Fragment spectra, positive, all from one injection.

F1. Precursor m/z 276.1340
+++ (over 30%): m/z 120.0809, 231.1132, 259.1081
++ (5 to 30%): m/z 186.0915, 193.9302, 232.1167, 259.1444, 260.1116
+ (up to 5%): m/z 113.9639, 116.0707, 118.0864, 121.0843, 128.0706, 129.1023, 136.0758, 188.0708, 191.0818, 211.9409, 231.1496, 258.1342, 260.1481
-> Ion formula C14H18N3O3+; adduct and structure open. Estimated probability 1.00. RT 77 s.
Candidates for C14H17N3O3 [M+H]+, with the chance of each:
  0.30 Cyclo(S-Phe-S-Gln), NC(=O)CCC1NC(=O)C(Cc2ccccc2)NC1=O
  0.70 other

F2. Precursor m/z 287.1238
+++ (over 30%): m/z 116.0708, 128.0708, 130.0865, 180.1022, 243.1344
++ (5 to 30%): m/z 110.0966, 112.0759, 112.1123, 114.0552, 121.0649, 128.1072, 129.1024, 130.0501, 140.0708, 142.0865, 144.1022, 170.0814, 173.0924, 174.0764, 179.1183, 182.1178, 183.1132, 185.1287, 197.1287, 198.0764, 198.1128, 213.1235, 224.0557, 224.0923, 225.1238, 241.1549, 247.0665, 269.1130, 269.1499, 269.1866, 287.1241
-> Fragments: 243.1344 C11H19N2O4+, 130.0865 C6H12NO2+, 128.0708 C6H10NO2+, 116.0708 C5H10NO2+. Ion formula C12H19N2O6+; adduct and structure open. Estimated probability 0.99. RT 40 s.

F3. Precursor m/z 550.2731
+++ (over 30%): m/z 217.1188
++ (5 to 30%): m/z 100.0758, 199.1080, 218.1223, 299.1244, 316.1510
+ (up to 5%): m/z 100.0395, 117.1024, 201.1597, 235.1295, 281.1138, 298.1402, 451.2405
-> No confident match or formula. RT 91 s.

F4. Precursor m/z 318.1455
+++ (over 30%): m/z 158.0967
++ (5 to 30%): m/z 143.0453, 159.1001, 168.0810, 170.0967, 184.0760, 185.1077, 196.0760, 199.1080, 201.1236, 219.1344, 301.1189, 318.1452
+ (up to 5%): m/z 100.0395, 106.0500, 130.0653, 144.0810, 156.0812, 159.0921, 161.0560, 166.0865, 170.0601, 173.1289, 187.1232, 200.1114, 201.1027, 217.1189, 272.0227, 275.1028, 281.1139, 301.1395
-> Assigned ions: 301.1189 C16H17N2O4+, 185.1077 C12H13N2+, 158.0967 C11H12N+. Likely formula C16H19N3O4 ([M+H]+, ion C16H20N3O4+). Estimated probability 0.98. RT 76 s.
Candidates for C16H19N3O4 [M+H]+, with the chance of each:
  0.14 CC1NC(C(=O)NC(CO)C(=O)O)Cc2c1[nH]c1ccccc21 (in silico)
  0.86 other

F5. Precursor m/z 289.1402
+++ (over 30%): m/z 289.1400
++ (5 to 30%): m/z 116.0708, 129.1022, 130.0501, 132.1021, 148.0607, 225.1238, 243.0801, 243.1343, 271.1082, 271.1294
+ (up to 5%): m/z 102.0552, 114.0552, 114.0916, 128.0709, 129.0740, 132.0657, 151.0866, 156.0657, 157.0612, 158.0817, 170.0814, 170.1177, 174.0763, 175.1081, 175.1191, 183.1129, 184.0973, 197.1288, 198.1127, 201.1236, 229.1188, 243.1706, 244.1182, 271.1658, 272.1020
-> Fragment formulas: 243.1343 C11H19N2O4+, 148.0607 C5H10NO4+. Likely formula C12H20N2O6 ([M+H]+, ion C12H21N2O6+). Likely class: Carboxylic acids and derivatives. Estimated probability 0.95. RT 59 s.

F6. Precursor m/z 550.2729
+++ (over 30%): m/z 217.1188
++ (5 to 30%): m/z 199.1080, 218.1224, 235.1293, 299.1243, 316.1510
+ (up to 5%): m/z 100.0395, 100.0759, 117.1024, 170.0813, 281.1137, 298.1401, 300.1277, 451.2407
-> Unassigned. RT 86 s.

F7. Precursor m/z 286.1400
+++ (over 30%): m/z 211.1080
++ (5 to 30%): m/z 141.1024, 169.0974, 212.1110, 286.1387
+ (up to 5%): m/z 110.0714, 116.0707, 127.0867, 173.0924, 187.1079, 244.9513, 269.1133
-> Fragment formulas: 211.1080 C10H15N2O3+, 169.0974 C8H13N2O2+, 141.1024 C7H13N2O+. Likely formula C12H19N3O5 ([M+H]+, ion C12H20N3O5+). Estimated probability 0.76. RT 61 s.

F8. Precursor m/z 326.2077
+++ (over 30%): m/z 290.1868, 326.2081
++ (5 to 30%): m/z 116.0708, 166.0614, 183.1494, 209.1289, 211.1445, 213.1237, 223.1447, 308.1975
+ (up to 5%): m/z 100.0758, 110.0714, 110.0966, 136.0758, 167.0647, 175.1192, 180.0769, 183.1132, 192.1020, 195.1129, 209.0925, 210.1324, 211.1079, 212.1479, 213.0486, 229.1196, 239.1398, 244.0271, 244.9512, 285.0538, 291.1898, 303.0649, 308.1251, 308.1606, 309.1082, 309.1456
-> Fragment formulas: 290.1868 C16H24N3O2+, 211.1445 C11H19N2O2+. Tentative composition C16H28N3O4+. Estimated probability 0.84. RT 61 s.

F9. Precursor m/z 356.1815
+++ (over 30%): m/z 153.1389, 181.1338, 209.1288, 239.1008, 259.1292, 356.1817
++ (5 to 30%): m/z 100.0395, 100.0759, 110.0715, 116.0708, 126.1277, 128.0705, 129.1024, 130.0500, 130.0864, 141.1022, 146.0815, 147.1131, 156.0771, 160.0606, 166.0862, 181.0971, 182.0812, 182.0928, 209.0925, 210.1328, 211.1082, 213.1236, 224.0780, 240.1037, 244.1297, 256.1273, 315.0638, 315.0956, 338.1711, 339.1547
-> Fragment formulas: 259.1292 C11H19N2O5+, 209.1288 C11H17N2O2+, 181.1338 C10H17N2O+, 153.1389 C9H17N2+, 129.1024 C6H13N2O+, 116.0708 C5H10NO2+. Likely formula C16H25N3O6 ([M+H]+, ion C16H26N3O6+). Estimated probability 0.93. RT 39 s.

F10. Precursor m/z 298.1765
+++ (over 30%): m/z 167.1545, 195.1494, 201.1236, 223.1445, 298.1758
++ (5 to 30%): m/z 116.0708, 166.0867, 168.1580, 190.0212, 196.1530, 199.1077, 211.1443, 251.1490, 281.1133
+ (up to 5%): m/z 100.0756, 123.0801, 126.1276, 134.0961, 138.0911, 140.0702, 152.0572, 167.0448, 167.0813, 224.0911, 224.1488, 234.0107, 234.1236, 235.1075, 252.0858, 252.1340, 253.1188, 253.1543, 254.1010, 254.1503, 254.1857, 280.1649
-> Peaks explained: 223.1445 C12H19N2O2+, 195.1494 C11H19N2O+, 167.1545 C10H19N2+. Tentative composition C14H24N3O4+. Estimated probability 0.52. RT 52 s.

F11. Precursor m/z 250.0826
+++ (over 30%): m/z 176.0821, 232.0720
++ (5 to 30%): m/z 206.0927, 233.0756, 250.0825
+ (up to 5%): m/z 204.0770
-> Main product ions: 232.0720 C11H10N3O3+, 206.0927 C10H12N3O2+, 176.0821 C9H10N3O+. Likely formula C11H11N3O4 ([M+H]+, ion C11H12N3O4+). Estimated probability 0.95. RT 97 s.

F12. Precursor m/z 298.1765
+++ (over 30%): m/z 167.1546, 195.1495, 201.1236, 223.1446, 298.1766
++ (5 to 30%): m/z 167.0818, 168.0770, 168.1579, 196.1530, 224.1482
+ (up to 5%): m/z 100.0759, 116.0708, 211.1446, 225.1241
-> Peaks explained: 195.1495 C11H19N2O+, 167.1546 C10H19N2+. Tentative composition C14H24N3O4+. Estimated probability 0.52. RT 87 s.

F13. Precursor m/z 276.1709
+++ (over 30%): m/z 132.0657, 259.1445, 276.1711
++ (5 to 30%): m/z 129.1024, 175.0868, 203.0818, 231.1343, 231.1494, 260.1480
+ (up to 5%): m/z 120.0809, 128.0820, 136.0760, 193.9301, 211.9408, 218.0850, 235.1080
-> Ion formula C15H22N3O2+; adduct and structure open. Estimated probability 0.99. RT 42 s.
Candidates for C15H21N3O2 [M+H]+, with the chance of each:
  0.39 3-(4-aminobutyl)-6-benzylpiperazine-2,5-dione, NCCCCC1NC(=O)C(Cc2ccccc2)NC1=O
  0.61 other

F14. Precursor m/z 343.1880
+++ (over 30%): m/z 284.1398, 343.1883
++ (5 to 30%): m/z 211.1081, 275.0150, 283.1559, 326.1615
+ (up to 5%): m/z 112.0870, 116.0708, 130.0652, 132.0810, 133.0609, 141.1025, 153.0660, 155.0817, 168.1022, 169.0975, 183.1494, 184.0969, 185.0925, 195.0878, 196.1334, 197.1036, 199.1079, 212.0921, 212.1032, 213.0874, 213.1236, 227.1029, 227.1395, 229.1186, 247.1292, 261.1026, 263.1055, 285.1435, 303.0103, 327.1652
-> Fragments: 326.1615 C17H20N5O2+, 284.1398 C16H18N3O2+, 283.1559 C16H19N4O+, 155.0817 C7H11N2O2+, 130.0652 C9H8N+, 116.0708 C5H10NO2+. Likely formula C17H22N6O2 ([M+H]+, ion C17H23N6O2+). Estimated probability 0.96. RT 66 s.

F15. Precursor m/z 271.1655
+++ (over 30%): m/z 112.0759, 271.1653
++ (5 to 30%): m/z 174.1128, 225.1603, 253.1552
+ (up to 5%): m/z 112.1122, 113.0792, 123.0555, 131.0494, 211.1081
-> Fragments: 225.1603 C12H21N2O2+, 112.0759 C6H10NO+. Likely formula C13H22N2O4 ([M+H]+, ion C13H23N2O4+). Estimated probability 0.98. RT 88 s.

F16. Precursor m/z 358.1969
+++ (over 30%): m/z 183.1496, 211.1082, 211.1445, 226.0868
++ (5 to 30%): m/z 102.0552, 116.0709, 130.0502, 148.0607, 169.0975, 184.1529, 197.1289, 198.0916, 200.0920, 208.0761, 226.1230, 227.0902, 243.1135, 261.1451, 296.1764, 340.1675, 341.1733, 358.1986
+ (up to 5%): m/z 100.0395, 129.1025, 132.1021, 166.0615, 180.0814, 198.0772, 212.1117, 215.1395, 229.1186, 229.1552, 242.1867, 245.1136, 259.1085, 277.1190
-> Ion formula C16H28N3O6+; adduct and structure open. Possibly formed in the source. Estimated probability 0.96. RT 93 s.

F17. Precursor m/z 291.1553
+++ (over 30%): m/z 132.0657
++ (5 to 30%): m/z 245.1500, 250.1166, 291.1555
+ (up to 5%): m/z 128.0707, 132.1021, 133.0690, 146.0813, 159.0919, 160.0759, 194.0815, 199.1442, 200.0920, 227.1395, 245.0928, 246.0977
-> Main product ions: 245.1500 C11H21N2O4+, 132.0657 C5H10NO3+. Likely formula C12H22N2O6 ([M+H]+, ion C12H23N2O6+). Likely class: Carboxylic acids and derivatives. Estimated probability 0.95. RT 42 s.

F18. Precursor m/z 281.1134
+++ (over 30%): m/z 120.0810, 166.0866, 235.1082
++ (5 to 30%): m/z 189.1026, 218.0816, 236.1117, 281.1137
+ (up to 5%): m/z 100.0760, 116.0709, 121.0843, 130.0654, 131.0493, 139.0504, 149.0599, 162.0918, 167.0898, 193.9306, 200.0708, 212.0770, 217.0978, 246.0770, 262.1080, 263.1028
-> Losses: CH2O2 (formic acid (or H2O + CO)) to 235.1082. Level 3: C13H16N2O5 | [M+H]+ | Asp-Phe or isomer | NC(CC(=O)O)C(=O)NC(Cc1ccccc1)C(=O)O. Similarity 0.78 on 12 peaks. RT 82 s.

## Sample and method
Organism: Chitinophaga sp. YR573
Instrument: Q Exactive
Preparation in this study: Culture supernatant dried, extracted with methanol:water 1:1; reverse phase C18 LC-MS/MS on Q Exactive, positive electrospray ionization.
Sample: strain: Chitinophaga sp. YR573; method: C18 reverse phase, positive mode, Q Exactive; material: culture supernatant; extract: methanol-water (1:1); medium: R2A
Study: Populus trees 153 microbial isolates
MassIVE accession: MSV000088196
